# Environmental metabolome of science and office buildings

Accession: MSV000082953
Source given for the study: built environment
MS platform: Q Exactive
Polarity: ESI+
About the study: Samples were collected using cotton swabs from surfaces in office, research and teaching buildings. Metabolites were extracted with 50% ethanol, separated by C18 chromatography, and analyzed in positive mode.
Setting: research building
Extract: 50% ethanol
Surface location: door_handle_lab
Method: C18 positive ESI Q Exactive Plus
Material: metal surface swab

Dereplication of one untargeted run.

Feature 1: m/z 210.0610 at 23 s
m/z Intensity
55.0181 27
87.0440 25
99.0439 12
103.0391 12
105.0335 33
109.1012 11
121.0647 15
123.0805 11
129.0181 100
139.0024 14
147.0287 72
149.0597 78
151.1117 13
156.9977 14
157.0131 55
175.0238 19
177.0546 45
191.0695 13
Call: C6H12NO7+; most likely C6H8O7 as [M+NH4]+. No structure assigned.
Possible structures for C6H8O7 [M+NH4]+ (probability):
  Citric acid, O=C(O)CC(O)(CC(=O)O)C(=O)O, p=28%
  1-hydroxypropane-1,1,3-tricarboxylic acid, O=C(O)CCC(O)(C(=O)O)C(=O)O, p=6%
  2-(dioxiran-3-ylmethyl)-2-hydroxybutanedioic acid, O=C(O)CC(O)(CC1OO1)C(=O)O, p=3%
  none of these, p=63%

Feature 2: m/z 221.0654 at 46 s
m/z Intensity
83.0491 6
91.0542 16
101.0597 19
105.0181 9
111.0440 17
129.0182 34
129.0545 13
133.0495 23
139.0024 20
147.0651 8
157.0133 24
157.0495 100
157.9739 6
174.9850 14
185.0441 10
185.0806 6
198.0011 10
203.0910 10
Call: C8H13O7+; most likely C8H12O7 as [M+H]+. No structure assigned.
Possible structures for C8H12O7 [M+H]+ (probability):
  2-(2-ethoxy-2-oxoethyl)-2-hydroxybutanedioic acid, CCOC(=O)CC(O)(CC(=O)O)C(=O)O, p=6%
  2-ethoxypropane-1,2,3-tricarboxylic acid, CCOC(CC(=O)O)(CC(=O)O)C(=O)O, p=3%
  3-ethoxycarbonyl-3-hydroxypentanedioic acid, CCOC(=O)C(O)(CC(=O)O)CC(=O)O, p=3%
  none of these, p=88%

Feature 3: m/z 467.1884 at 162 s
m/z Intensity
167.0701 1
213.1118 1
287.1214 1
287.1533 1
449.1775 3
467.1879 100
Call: C21H32NaO10+; most likely C21H32O10 as [M+Na]+. No structure assigned.

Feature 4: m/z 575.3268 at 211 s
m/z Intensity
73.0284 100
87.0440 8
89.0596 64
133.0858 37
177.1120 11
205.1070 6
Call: The ion is C25H51O14+.

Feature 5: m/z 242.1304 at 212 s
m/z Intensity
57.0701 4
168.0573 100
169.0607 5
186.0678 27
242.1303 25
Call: threo-Dihydrobupropion, CC(NC(C)(C)C)C(O)c1cccc(Cl)c1; C13H20ClNO, [M+H]+. No standard was run. Likely class: Benzene and substituted derivatives.
Possible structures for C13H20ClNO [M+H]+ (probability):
  threo-Dihydrobupropion, CC(NC(C)(C)C)C(O)c1cccc(Cl)c1, p=97%
  none of these, p=3%

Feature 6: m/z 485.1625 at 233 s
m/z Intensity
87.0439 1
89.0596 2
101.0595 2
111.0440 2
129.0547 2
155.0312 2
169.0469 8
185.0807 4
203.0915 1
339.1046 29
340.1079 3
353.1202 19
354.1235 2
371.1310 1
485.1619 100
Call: Peaks explained: 353.1202 C15H22NaO8+, 339.1046 C14H20NaO8+, 169.0469 C6H10NaO4+. C20H30NaO12+; most likely C20H30O12 as [M+Na]+. No structure assigned.

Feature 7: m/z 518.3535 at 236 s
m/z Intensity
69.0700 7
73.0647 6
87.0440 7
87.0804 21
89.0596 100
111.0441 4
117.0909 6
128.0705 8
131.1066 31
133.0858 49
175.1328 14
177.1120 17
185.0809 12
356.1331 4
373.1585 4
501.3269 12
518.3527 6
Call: The ion is C23H52NO11+.

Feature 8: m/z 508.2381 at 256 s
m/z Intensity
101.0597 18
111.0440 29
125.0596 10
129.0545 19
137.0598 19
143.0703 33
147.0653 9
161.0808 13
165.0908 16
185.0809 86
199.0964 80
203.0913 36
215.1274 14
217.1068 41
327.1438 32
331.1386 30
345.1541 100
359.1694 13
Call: Peaks explained: 345.1541 C16H25O8+, 217.1068 C10H17O5+, 199.0964 C10H15O4+, 185.0809 C9H13O4+. C22H38NO12+; most likely C22H34O12 as [M+NH4]+. No structure assigned.

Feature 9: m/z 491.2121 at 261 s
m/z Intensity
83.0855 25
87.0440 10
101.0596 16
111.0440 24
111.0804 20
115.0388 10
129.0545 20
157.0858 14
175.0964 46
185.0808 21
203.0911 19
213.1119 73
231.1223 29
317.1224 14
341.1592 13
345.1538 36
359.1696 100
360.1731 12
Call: Fragment formulas: 359.1696 C17H27O8+, 345.1538 C16H25O8+, 213.1119 C11H17O4+, 175.0964 C8H15O4+. Best ion formula, uncertain: C22H35O12+.

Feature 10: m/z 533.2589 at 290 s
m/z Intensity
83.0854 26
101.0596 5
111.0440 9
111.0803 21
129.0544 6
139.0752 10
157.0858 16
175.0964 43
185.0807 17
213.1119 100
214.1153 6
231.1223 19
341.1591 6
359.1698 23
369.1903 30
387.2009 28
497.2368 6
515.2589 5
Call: Best ion formula, uncertain: C25H41O12+.

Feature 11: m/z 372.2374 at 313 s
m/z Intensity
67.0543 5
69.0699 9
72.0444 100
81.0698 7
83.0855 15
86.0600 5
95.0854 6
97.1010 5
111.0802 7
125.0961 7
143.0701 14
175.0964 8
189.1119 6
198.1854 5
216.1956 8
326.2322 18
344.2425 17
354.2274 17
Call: The ion is C19H34NO6+.

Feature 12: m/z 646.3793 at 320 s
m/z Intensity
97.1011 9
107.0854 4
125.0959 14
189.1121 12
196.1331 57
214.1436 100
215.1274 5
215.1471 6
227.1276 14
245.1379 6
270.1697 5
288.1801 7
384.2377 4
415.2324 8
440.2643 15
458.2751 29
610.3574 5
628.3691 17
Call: The ion is C32H56NO12+.

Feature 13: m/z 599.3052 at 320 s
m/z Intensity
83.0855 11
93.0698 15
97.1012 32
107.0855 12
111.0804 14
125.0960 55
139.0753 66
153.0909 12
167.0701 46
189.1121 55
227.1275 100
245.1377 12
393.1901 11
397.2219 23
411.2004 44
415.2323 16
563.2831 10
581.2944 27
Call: C30H47O12+; most likely C30H46O12 as [M+H]+. No structure assigned.

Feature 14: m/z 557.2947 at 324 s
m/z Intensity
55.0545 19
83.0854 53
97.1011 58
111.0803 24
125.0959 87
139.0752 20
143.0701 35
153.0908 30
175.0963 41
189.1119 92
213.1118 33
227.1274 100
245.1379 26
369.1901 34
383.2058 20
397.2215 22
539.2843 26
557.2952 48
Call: The ion is C28H45O11+.

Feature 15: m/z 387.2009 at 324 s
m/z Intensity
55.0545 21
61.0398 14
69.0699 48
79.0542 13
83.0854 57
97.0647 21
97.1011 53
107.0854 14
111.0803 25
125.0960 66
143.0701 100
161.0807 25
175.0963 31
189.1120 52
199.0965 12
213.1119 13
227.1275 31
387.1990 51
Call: Fragment formulas: 143.0701 C7H11O3+, 125.0960 C8H13O+, 97.1011 C7H13+, 83.0854 C6H11+. The ion is C19H31O8+.

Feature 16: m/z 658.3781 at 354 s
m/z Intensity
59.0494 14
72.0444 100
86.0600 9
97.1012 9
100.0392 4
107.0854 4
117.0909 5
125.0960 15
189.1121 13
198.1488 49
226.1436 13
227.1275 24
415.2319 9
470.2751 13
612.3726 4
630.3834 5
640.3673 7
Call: The ion is C33H56NO12+. This ion alone may not settle the call.

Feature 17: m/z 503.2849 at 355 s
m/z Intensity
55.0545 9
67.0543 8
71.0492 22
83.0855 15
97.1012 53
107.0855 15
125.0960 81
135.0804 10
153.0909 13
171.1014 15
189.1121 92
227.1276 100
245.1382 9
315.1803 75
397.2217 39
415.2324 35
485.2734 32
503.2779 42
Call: The ion is C25H43O10+.

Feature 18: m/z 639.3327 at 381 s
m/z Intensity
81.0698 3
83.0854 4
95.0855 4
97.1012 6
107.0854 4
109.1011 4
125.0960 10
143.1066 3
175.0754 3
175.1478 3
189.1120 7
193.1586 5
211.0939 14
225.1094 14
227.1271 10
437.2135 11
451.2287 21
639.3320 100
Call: C31H52NaO12+; most likely C31H52O12 as [M+Na]+. No structure assigned. This ion alone may not settle the call.

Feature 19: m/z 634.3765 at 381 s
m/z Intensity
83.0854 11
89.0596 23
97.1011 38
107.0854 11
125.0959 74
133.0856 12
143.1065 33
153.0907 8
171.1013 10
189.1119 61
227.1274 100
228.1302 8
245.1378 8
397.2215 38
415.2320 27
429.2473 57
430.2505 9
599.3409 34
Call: Main product ions: 227.1274 C12H19O4+, 125.0959 C8H13O+. C31H56NO12+; most likely C31H52O12 as [M+NH4]+. No structure assigned.

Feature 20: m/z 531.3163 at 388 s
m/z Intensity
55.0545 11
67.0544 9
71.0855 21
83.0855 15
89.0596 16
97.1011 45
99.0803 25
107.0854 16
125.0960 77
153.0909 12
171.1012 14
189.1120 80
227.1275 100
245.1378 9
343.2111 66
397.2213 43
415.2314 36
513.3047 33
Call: The ion is C27H47O10+.

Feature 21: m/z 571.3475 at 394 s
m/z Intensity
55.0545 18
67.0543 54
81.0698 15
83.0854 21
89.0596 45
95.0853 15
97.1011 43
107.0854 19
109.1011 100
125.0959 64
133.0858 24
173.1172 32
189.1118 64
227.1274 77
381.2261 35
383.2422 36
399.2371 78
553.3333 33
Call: Fragment formulas: 399.2371 C21H35O7+, 109.1011 C8H13+. The ion is C30H51O10+.

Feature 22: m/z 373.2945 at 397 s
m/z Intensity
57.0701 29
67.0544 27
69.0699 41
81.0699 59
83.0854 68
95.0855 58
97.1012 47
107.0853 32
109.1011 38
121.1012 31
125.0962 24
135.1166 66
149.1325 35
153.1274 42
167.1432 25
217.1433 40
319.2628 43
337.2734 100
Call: Fragment formulas: 337.2734 C21H37O3+, 135.1166 C10H15+, 97.1012 C7H13+, 95.0855 C7H11+, 83.0854 C6H11+, 81.0699 C6H9+. C21H41O5+; most likely C21H40O5 as [M+H]+. No structure assigned.

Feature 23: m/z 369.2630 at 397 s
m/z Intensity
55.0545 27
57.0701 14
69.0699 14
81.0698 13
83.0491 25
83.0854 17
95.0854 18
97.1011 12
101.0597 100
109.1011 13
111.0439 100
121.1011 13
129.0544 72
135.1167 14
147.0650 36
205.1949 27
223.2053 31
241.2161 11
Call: The ion is C21H37O5+.

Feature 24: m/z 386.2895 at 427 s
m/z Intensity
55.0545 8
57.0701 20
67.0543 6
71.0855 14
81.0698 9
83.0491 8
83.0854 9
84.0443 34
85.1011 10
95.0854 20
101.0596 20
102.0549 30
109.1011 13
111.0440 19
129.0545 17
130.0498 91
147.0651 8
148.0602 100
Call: Peaks explained: 148.0602 C5H10NO4+, 130.0498 C5H8NO3+. C21H40NO5+; most likely C21H39NO5 as [M+H]+. No structure assigned. Likely class: Carboxylic acids and derivatives.
Possible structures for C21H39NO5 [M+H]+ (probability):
  N-Palmitoyl glutamic acid, CCCCCCCCCCCCCCCC(=O)NC(CCC(=O)O)C(=O)O, p=20%
  none of these, p=80%

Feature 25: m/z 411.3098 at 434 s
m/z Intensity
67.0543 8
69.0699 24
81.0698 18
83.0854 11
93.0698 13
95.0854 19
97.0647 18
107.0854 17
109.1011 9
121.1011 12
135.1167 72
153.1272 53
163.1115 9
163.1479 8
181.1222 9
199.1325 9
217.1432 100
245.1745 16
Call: C24H43O5+; most likely C24H42O5 as [M+H]+. No structure assigned.

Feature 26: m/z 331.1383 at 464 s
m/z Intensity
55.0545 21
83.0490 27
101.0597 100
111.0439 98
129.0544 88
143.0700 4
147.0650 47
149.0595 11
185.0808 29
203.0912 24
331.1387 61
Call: Main product ions: 147.0650 C6H11O4+, 129.0544 C6H9O3+, 111.0439 C6H7O2+, 101.0597 C5H9O2+. Best ion formula, uncertain: C15H23O8+.

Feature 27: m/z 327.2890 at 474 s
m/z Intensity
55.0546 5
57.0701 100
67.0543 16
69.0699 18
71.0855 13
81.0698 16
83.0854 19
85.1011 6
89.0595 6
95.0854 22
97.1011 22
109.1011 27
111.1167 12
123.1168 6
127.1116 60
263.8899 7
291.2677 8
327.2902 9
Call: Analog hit: 3-hydroxystearic acid | CCCCCCCCCCCCCCCC(O)CC(=O)O | [M+H-H2O]+ | delta +44.0262 | +C2H4O. Ion formula C20H39O3+. The formula is firmer than the structure.

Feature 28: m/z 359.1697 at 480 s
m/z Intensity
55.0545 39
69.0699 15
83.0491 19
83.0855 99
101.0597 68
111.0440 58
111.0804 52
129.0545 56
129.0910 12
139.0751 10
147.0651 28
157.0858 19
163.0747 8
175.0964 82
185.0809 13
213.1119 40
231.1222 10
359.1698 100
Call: Assigned ions: 175.0964 C8H15O4+, 101.0597 C5H9O2+, 83.0855 C6H11+. Best ion formula, uncertain: C17H27O8+.

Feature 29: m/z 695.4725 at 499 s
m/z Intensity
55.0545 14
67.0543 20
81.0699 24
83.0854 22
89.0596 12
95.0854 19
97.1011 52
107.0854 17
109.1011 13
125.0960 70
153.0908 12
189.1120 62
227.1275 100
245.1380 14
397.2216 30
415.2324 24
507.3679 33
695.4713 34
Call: Best formula C39H66O10 as [M+H]+; not identified further.

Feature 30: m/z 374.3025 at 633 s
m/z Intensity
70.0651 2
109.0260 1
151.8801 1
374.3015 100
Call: The ion is C22H41NNaO2+. This ion alone may not settle the call.
